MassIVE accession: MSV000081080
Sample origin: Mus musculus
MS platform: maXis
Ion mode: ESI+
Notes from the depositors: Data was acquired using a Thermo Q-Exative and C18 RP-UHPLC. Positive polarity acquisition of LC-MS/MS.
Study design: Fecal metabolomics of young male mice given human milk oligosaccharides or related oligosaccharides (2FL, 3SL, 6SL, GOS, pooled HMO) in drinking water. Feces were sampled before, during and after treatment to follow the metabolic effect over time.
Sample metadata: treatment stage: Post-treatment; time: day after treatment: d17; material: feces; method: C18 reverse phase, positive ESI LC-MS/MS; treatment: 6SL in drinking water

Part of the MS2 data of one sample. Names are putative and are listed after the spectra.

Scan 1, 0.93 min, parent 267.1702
{264.0647:53; 250.1444:169 C14H20NO3+ (loss of NH3); 233.1337:58; 221.1543:92; 217.0895:53; 211.0283:65; 201.1884:55; 196.0274:51; 193.0556:56; 179.0683:136; 173.0050:58; 168.9836:55; 159.1283:53; 155.1014:53; 138.0623:271; 137.0598:999 C8H9O2+; 134.0565:50; 130.0723:64; 130.0497:59 C5H8NO3+; 125.0077:51; 123.0836:51; 122.0683:90; 122.0335:109; 120.0793:166; 118.0654:80 C8H8N+; 116.0672:53; 107.0507:53; 105.0689:120 C8H9+}
Scan 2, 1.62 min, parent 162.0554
{162.0538:288 precursor; 160.0387:62; 149.0473:80; 148.0376:102; 148.0056:130; 146.0598:69; 145.0520:128 C9H7NO+•; 144.0444:539 C9H6NO+ (loss of H2O); 143.0366:102 C9H5NO+•; 134.0591:300 C8H8NO+ (loss of CO); 133.0519:83; 132.0447:58 C8H6NO+ (loss of CH2O); 128.0478:63; 128.0242:206; 119.0183:95; 117.0556:239; 117.0327:71 C8H5O+ (loss of CH3NO); 116.0493:999 C8H6N+ (loss of CH2O2); 116.0257:73; 115.0404:70; 110.0139:61; 107.0493:120 C7H7O+ (loss of C2HNO); 105.0551:54; 104.0491:44 C7H6N+ (loss of C2H2O2); 92.0482:73; 91.0539:86 C7H7+ (loss of C2HNO2); 90.0420:51; 89.0381:417 C7H5+ (loss of C2H3NO2)}
Scan 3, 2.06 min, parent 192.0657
{174.0918:71; 174.0656:69; 170.9663:137; 161.0145:68; 160.0372:86; 152.9532:123; 147.0665:159; 146.9955:69; 146.9762:68; 146.0594:999 C9H8NO+ (loss of CH2O2); 137.0374:67; 136.9328:83; 134.9995:73; 134.0587:74; 133.0498:193; 129.0224:69; 125.9987:84; 122.0140:87; 119.0697:74; 119.0502:100; 118.0645:106 C8H8N+ (loss of C2H2O3); 117.0560:236; 116.9304:106; 116.0522:77; 110.9743:143; 102.9886:84; 91.0535:203 C7H7+; 91.0136:91}
Scan 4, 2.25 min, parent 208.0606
{206.0019:76; 190.1223:81; 184.9592:122; 174.9827:447; 163.0589:264; 162.0544:999 C9H8NO2+ (loss of CH2O2); 157.9730:78; 157.0011:80; 156.9752:139; 148.0396:127 C8H6NO2+ (loss of C2H4O2); 145.0469:129; 144.0435:627 C9H6NO+ (loss of CH2O2 + H2O); 141.0741:80; 138.9630:111; 135.0625:133; 134.0592:194 C8H8NO+ (loss of C2H2O3); 133.0272:145 C8H5O2+ (loss of C2H5NO2); 124.9943:96; 122.9248:82; 121.0497:81; 117.0328:134 C8H5O+ (loss of C2H5NO3); 116.0489:466 C8H6N+ (loss of C2H4O4); 104.9568:170; 97.9909:134; 94.8772:87; 92.0497:207 C6H6N+; 89.0365:174; 84.0814:87}
Scan 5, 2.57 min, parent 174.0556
{161.0459:53; 156.9629:35; 147.0625:103; 146.0601:348 C9H8NO+ (loss of CO); 134.9465:22; 133.0512:67; 132.0444:219 C8H6NO+ (loss of C2H2O); 130.0596:32; 129.0534:130; 128.0491:999 C9H6N+ (loss of CH2O2); 127.0438:29; 118.0999:21; 118.0648:62 C8H8N+ (loss of C2O2); 117.0583:144; 116.9297:22; 110.8980:24; 108.1188:26; 105.0551:39; 104.0483:126 C7H6N+ (loss of C3H2O2); 102.0305:22; 101.0368:35; 92.0579:25; 91.0534:152 C7H7+ (loss of C3HNO2); 81.0675:22; 52.0181:31; 47.0539:22}
Scan 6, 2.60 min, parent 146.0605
{146.0607:196 precursor; 144.0432:85; 143.0241:24; 134.0524:26; 133.0518:196 C8H7NO+•; 132.0444:132 C8H6NO+ (loss of CH2); 131.0422:30; 130.0621:58; 130.0421:43; 129.0554:209; 128.0488:999 C9H6N+ (loss of H2O); 127.0403:25; 118.0621:49; 117.9962:25; 117.1577:24; 117.0577:215 C8H7N+•; 114.0372:27; 107.0486:24; 105.0770:29; 105.0574:50; 105.0310:42; 104.0493:40 C7H6N+ (loss of C2H2O); 103.0518:60; 102.0467:93; 101.0368:53; 93.0082:24; 91.0537:178 C7H7+ (loss of C2HNO); 77.0388:51 C6H5+ (loss of C3H3NO)}
Scan 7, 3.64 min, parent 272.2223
{272.2205:374 precursor; 257.0421:158; 255.2152:196; 254.2103:999 C15H28NO2+ (loss of H2O); 229.0788:112; 226.1889:93; 223.1869:94; 222.1846:436 C14H24NO+ (loss of CH6O2); 215.0604:90; 213.0735:98; 211.0528:92; 179.0459:70; 159.1188:78; 157.1057:85; 145.1028:84; 142.0786:105; 136.0293:72; 135.1149:109; 130.0639:158; 128.0619:77; 121.0991:78; 113.0225:99 C5H5O3+; 109.0281:78 C6H5O2+; 107.0850:146 C8H11+; 105.0681:80; 99.0802:97 C6H11O+; 91.0551:118 C7H7+; 82.0729:79}
Scan 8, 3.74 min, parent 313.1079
{296.0980:125; 295.0939:309; 278.0887:110; 277.0854:340 C18H13O3+ (loss of 2 H2O); 271.0981:105; 268.1027:170; 267.1021:956 C17H15O3+ (loss of CH2O2); 259.0768:151; 253.0878:104; 250.0938:139; 249.0894:999 C17H13O2+ (loss of CH2O2 + H2O); 239.1053:142 C16H15O2+ (loss of C2H2O3); 231.0809:248 C17H11O+ (loss of CH6O4); 226.0941:177; 225.0900:630 C15H13O2+ (loss of C3H4O3); 221.0959:567 C16H13O+ (loss of C2H4O4); 210.0698:323; 207.0810:228 C15H11O+; 203.0859:152 C16H11+; 197.0963:142 C14H13O+; 193.1017:95 C15H13+; 179.0853:193 C14H11+; 178.0760:113; 173.0602:218 C11H9O2+; 145.0637:247 C10H9O+; 119.0471:107; 117.0702:92 C9H9+; 107.0487:595 C7H7O+}
Scan 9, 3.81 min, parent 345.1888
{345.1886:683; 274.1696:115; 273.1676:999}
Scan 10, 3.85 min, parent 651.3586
{536.2982:254; 518.2805:215 C24H42N2O10+•; 482.2559:202; 423.2106:357 C21H31N2O7+; 405.2001:246 C21H29N2O6+; 395.2164:311 C20H31N2O6+; 389.1549:263 C16H25N2O9+; 387.1881:334; 377.2063:417 C20H29N2O5+; 369.1804:309 C21H25N2O4+; 359.1964:689 C20H27N2O4+; 342.1870:228; 341.1865:618 C20H25N2O3+; 327.1696:276 C19H23N2O3+; 311.1728:407 C16H25NO5+•; 299.1759:233 C18H23N2O2+; 282.1337:999 C14H20NO5+; 276.0734:237 C13H12N2O5+•; 273.1566:201; 265.1235:273; 264.1236:899 C14H18NO4+; 263.1368:280; 246.1111:232 C14H16NO3+; 229.1543:393 C11H21N2O3+; 198.0882:230 C10H14O4+•; 120.0830:230; 116.0698:532 C5H10NO2+; 86.0978:274}
Scan 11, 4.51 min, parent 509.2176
{431.2692:31; 430.2651:87; 429.2599:357 C24H38NaO5+ (loss of SO3); 414.2686:56; 413.2636:237 C24H38NaO4+ (loss of O4S); 412.2527:268; 411.2503:999 C24H36NaO4+ (loss of H2O4S); 184.0738:32}
Scan 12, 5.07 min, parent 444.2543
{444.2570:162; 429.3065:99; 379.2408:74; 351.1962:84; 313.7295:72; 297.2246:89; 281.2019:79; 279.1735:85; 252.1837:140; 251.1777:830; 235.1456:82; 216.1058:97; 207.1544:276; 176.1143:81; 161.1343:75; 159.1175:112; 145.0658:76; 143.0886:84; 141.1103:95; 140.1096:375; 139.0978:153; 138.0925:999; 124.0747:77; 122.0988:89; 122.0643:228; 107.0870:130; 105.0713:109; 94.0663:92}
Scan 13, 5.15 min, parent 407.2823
{369.2454:219; 355.2650:736; 353.2478:422 C24H33O2+ (loss of 3 H2O); 341.2471:222 C23H33O2+ (loss of CH6O3); 337.2574:380; 335.2386:253; 323.1989:304 C22H27O2+ (loss of C2H12O3); 257.1900:202 C18H25O+; 213.1632:231 C16H21+; 199.1497:361; 195.1387:209 C12H19O2+; 193.1246:245; 185.1329:274 C14H17+; 177.1286:254; 175.1121:347 C12H15O+; 173.1352:337; 171.1190:230; 161.1334:558; 159.1171:999 C12H15+; 157.1044:307; 149.1321:211 C11H17+; 147.1186:353; 145.1016:479 C11H13+; 143.0877:229; 135.1170:476 C10H15+; 133.1014:428 C10H13+; 119.0861:264 C9H11+; 107.0851:482 C8H11+}
Scan 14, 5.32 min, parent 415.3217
{413.3004:154; 398.3119:190; 397.3112:999 C27H41O2+ (loss of H2O); 395.2951:195; 303.2322:136 C20H31O2+; 289.2140:193; 255.2110:329 C19H27+; 254.2020:246 C19H26+•; 253.1945:139 C19H25+; 227.1799:246 C17H23+; 215.1788:154 C16H23+; 213.1639:552 C16H21+; 199.1472:294 C15H19+; 187.1506:186; 185.1325:214 C14H17+; 173.1337:182; 171.1172:303 C13H15+; 161.1326:181 C12H17+; 159.1172:340 C12H15+; 157.1025:176; 147.1151:200; 145.1009:310 C11H13+; 133.1013:444 C10H13+; 121.1002:195 C9H13+; 119.0849:280 C9H11+; 107.0848:278 C8H11+; 105.0696:262 C8H9+; 93.0699:226 C7H9+}
Scan 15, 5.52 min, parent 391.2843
{374.2760:216; 373.2729:593 C24H37O3+ (loss of H2O); 356.2679:236; 355.2626:999 C24H35O2+ (loss of 2 H2O); 337.2518:481 C24H33O+ (loss of 3 H2O); 327.2680:497 C23H35O+ (loss of CH2O2 + H2O); 319.2407:223 C24H31+ (loss of H8O4); 309.2567:493 C23H33+ (loss of CH6O4); 215.1793:480 C16H23+; 213.1644:476 C16H21+; 201.1641:329 C15H21+; 199.1479:341 C15H19+; 187.1494:334; 185.1324:240 C14H17+; 173.1323:299 C13H17+; 161.1330:505 C12H17+; 159.1170:745 C12H15+; 157.1020:234; 149.1319:272 C11H17+; 147.1168:731 C11H15+; 145.1012:421 C11H13+; 135.1166:425 C10H15+; 133.1008:703 C10H13+; 121.1024:199; 119.0859:263 C9H11+; 107.0847:293 C8H11+; 105.0699:220 C8H9+; 95.0849:202 C7H11+}
Scan 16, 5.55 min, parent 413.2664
{413.2655:999 precursor; 411.2468:110; 397.3127:92; 395.2997:89; 357.2768:282; 355.2551:84; 351.0841:81; 339.2686:90 C24H35O+ (loss of H3NaO3); 254.2050:96; 227.1770:80; 221.1546:90; 213.1668:94; 189.1636:91 C14H21+; 185.1332:94 C14H17+; 175.1492:84; 171.1202:77; 163.1142:76; 161.1348:118; 159.1171:95 C12H15+; 147.1164:120 C11H15+; 145.1041:182; 135.1185:121; 133.0995:130; 131.0843:80; 119.0852:91 C9H11+; 109.0995:81; 107.0859:93 C8H11+; 105.0679:110}
Scan 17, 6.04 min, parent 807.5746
{608.4200:21; 434.2958:25; 433.2929:96; 417.2881:36; 416.2865:251; 415.2842:999 C26H39O4+; 413.2669:63; 358.2823:33; 357.2793:105 C24H37O2+}
Scan 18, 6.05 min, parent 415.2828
{415.2820:999 precursor; 413.2656:122; 395.2240:15; 358.2816:57; 357.2784:113 C24H37O2+ (loss of H3NaO2); 339.2682:23; 261.1864:15; 249.1864:23; 221.1545:17 C14H21O2+; 215.1793:19 C16H23+; 209.1542:19 C13H21O2+; 203.1782:15 C15H23+; 201.1631:24 C15H21+; 197.1334:15; 187.1489:14; 177.1622:19; 175.1486:15 C13H19+; 173.1333:18; 161.1322:36 C12H17+; 159.1168:25 C12H15+; 149.1332:24 C11H17+; 148.1208:15; 147.1165:25 C11H15+; 135.1168:22 C10H15+; 119.0850:46 C9H11+; 107.0852:15 C8H11+; 93.0677:14; 81.0703:15}
Scan 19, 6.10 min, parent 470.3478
{470.3463:999 precursor; 449.2524:84; 447.2382:148; 431.2487:69; 379.2455:92; 361.2381:111; 355.2640:71 C24H35O2+; 278.2191:88; 277.2161:351 C18H29O2+; 259.2035:101; 241.1967:147; 231.2079:79; 175.1475:85 C13H19+; 165.1275:100 C11H17O+; 161.1321:132 C12H17+; 149.1309:123; 149.0957:92 C10H13O+; 145.1010:109 C11H13+; 144.1030:180; 137.0964:98 C9H13O+; 135.1151:169; 133.1002:111 C10H13+; 121.1007:250 C9H13+; 109.1038:65; 107.0848:74 C8H11+; 95.0853:73 C7H11+; 93.0701:81 C7H9+; 85.0282:366 C4H5O2+}
Scan 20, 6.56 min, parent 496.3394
{496.3381:191 precursor; 481.3207:30; 480.3192:21; 478.3294:25; 449.1810:21; 427.2786:21; 367.2097:25; 317.1717:21; 313.2726:46 C19H37O3+; 305.2475:29; 258.1060:34; 222.1268:21; 217.1188:26; 188.1471:33; 185.0761:99; 184.0733:999 C5H15NO4P+; 166.0635:32; 151.1092:22; 137.1332:21; 125.0001:76 C2H6O4P+; 105.1093:49; 104.1069:263 C5H14NO+; 86.0972:66 C5H12N+}
Scan 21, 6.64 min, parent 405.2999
{369.2777:198 C25H37O2+ (loss of 2 H2O); 356.2647:173; 355.2625:371 C24H35O2+ (loss of CH6O2); 337.2519:319 C24H33O+ (loss of CH8O3); 319.2418:104 C24H31+ (loss of CH10O4); 310.2604:250; 309.2575:999 C23H33+ (loss of C2H8O4); 245.1537:97 C16H21O2+; 241.1939:111 C18H25+; 227.1782:169 C17H23+; 215.1800:269 C16H23+; 213.1640:280 C16H21+; 201.1635:229 C15H21+; 199.1483:237 C15H19+; 187.1484:147 C14H19+; 185.1321:197 C14H17+; 163.1479:140 C12H19+; 161.1320:141 C12H17+; 159.1167:154 C12H15+; 157.1014:96 C12H13+; 149.1321:264 C11H17+; 147.1164:180 C11H15+; 145.1010:605 C11H13+; 133.1008:135 C10H13+; 121.1003:134 C9H13+; 119.0848:143 C9H11+; 107.0854:109 C8H11+; 105.0693:113 C8H9+}
Scan 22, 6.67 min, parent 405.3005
{369.2794:211 C25H37O2+ (loss of 2 H2O); 356.2647:135; 355.2627:426 C24H35O2+ (loss of CH6O2); 337.2526:312 C24H33O+ (loss of CH8O3); 327.2662:125 C23H35O+ (loss of C2H6O3); 319.2405:135 C24H31+ (loss of CH10O4); 310.2614:285; 309.2577:999 C23H33+ (loss of C2H8O4); 245.1538:123 C16H21O2+; 227.1795:168 C17H23+; 215.1786:284 C16H23+; 213.1635:169 C16H21+; 201.1646:169; 199.1483:386 C15H19+; 187.1491:108; 185.1318:154 C14H17+; 173.1304:188; 161.1327:141 C12H17+; 159.1170:226 C12H15+; 149.1326:210 C11H17+; 147.1164:283 C11H15+; 146.1049:102; 145.1013:610 C11H13+; 135.1162:163 C10H15+; 133.1002:151 C10H13+; 131.0850:104 C10H11+; 119.0860:111 C9H11+; 109.1002:153 C8H13+}
Scan 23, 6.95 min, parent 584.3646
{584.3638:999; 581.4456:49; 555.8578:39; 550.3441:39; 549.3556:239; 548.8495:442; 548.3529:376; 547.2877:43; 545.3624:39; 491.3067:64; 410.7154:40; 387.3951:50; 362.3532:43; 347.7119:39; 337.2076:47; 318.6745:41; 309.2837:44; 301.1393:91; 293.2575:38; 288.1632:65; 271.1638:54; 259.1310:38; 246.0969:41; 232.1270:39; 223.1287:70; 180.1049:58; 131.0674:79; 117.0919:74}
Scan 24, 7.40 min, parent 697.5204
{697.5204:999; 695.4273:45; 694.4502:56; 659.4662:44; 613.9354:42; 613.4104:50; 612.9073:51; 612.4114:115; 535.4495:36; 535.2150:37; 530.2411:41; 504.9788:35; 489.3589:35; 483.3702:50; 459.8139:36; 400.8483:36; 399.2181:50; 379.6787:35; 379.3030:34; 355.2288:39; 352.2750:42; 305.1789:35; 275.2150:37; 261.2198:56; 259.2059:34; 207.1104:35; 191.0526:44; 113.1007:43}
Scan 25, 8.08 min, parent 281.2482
{179.1513:140; 175.1517:191; 163.1457:144; 161.1332:370; 150.1420:136; 149.0241:362; 148.1201:134; 147.1181:392; 135.1157:390 C10H15+; 133.1006:472 C10H13+; 124.1203:159; 123.1171:209 C9H15+; 123.0797:260 C8H11O+; 121.1005:578 C9H13+; 119.0865:233; 117.0707:158; 111.1168:145 C8H15+; 109.1010:604 C8H13+; 107.0866:225; 106.0750:152; 105.0703:403 C8H9+; 97.1011:281 C7H13+; 97.0643:231 C6H9O+; 95.0854:999 C7H11+; 93.0703:219 C7H9+; 91.0529:238; 81.0682:265; 79.0520:146}

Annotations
1 (267.1702): C14H23N2O3+; most likely C14H22N2O3 as [M+H]+. No structure assigned. Likely class: Phenols.
Chance of each structure for C14H22N2O3 [M+H]+: COc1cc(CCC(=O)NCCCCN)ccc1O, p=15%; not listed, p=85%
2 (162.0554): Composition C9H8NO2+; not identified further. Likely class: Quinolines and derivatives.
3 (192.0657): Composition C10H10NO3+; not identified further. Likely class: Indoles and derivatives. (p = 1.00)
4 (208.0606): Composition C10H10NO4+; not identified further. (p = 0.99)
5 (174.0556): Composition C10H8NO2+; not identified further. Likely class: Indoles and derivatives.
Chance of each structure for C10H9NO3 [M+H-H2O]+: (2-oxo-2,3-dihydro-1H-indol-3-yl)acetic acid, O=C(O)CC1C(O)=Nc2ccccc21, p=30%; not listed, p=70%
6 (146.0605): Composition C9H8NO+; not identified further. Likely class: Isoquinolines and derivatives. Possibly formed in the source.
7 (272.2223): Composition C15H30NO3+; not identified further.
8 (313.1079): C18H17O5+; most likely C18H16O5 as [M+H]+. No structure assigned.
9 (345.1888): C15H30NaO7+; most likely C15H30O7 as [M+Na]+. No structure assigned. (p = 0.98).
Chance of each structure for C15H30O7 [M+Na]+: CC(O)COC(C)COC(C)COC(C)COCCC(=O)O, p=22%; CC(O)COC(C)COC(C)COC(C)COC(C)C(=O)O (in silico), p=12%; CCCCOCCOCCOCCOCCOCCC(=O)O, p=7%; not listed, p=59%
10 (651.3586): C32H51N4O10+; most likely C32H50N4O10 as [M+H]+. No structure assigned. Likely class: Carboxylic acids and derivatives.
11 (509.2176): C24H38NaO8S+; most likely C24H38O8S as [M+Na]+. No structure assigned. Likely class: Steroids and steroid derivatives.
Chance of each structure for C24H38O8S [M+Na]+: CC(CCC(=O)O)C1CCC2C3C(O)CC4CC(OS(=O)(=O)O)CCC4(C)C3CC(=O)C12C (in silico), p=13%; CC(CCC(=O)O)C1CCC2C3C(OS(=O)(=O)O)CC4CC(=O)CCC4(C)C3CC(O)C12C, p=13%; CC(CCC(=O)O)C1CCC2C3C(=O)CC4CC(O)CCC4(C)C3CC(OS(=O)(=O)O)C12C (in silico), p=3%; not listed, p=71%
12 (444.2543): No confident match or formula.
13 (407.2823): Composition C24H39O5+; not identified further. Likely class: Steroids and steroid derivatives. (p = 1.00)
14 (415.3217): Composition C27H43O3+; not identified further. Likely class: Steroids and steroid derivatives. (p = 1.00)
15 (391.2843): C24H39O4+; most likely C24H38O4 as [M+H]+. No structure assigned. Likely class: Steroids and steroid derivatives.
Chance of each structure for C24H38O4 [M+H]+: CC(CCC(=O)O)C1CCC2C3CC(=O)C4CC(O)CCC4(C)C3CCC12C, p=9%; 3beta,7beta-Dihydroxychol-5-en-24-oic Acid, CC(CCC(=O)O)C1CCC2C3C(O)C=C4CC(O)CCC4(C)C3CCC12C, p=5%; not listed, p=86%
16 (413.2664): C24H38NaO4+; most likely C24H38O4 as [M+Na]+. No structure assigned. Likely class: Steroids and steroid derivatives. (p = 0.92).
Chance of each structure for C24H38O4 [M+Na]+: Apocholic acid, CC(CCC(=O)O)C1CCC2=C3CCC4CC(O)CCC4(C)C3CC(O)C21C, p=47%; 3alpha,12beta-Dihydroxy-5beta-chol-6-en-24-oic Acid, CC(CCC(=O)O)C1CCC2C3C=CC4CC(O)CCC4(C)C3CC(O)C12C, p=4%; not listed, p=49%
17 (807.5746): Composition C48H80NaO8+; not identified further. Likely class: Steroids and steroid derivatives. (p = 1.00)
18 (415.2828): Formula C24H40O4, ion [M+Na]+. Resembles ChenoDeoxyCholic acid (CC(CCC(=O)O)C1CCC2C3C(O)CC4CC(O)CCC4(C)C3CCC12C) but not peak for peak; possibly an isomer. Could also be Isodeoxycholic acid (CC(CCC(=O)O)C1CCC2C3C(O)CC4CCCCC4(C)C3CC(O)C12C). (Lipids and lipid-like molecules > Steroids and steroid derivatives) May be an in-source fragment of 17.
19 (470.3478): Fragments are those of a acylcarnitine. Mass fits CAR 19:2;O2, C26H47NO6, as [M+H]+.
20 (496.3394): [M+H]+ of LPC 16:0, C24H50NO7P (rule-based lipid annotation).
21 (405.2999): [M+H]+, C25H40O4, COC(=O)CCC(C)C1CCC2C3CCC4CC(O)CCC4(C)C3CC(=O)C12C, methyl (3alpha)-3-hydroxy-12-oxocholan-24-oate [level 2]. (Lipids and lipid-like molecules / Steroids and steroid derivatives)
22 (405.3005): [M+H]+ of methyl (3alpha)-3-hydroxy-12-oxocholan-24-oate (C25H40O4); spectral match. C1CC2C(CC(=O)C3(C)C(C(C)CCC(=O)OC)CCC23)C2(C)CCC(O)CC12. (Lipids and lipid-like molecules / Steroids and steroid derivatives)
23 (584.3646): Unknown.
24 (697.5204): Unassigned.
25 (281.2482): Composition C18H33O2+; not identified further. Likely class: Fatty Acyls.
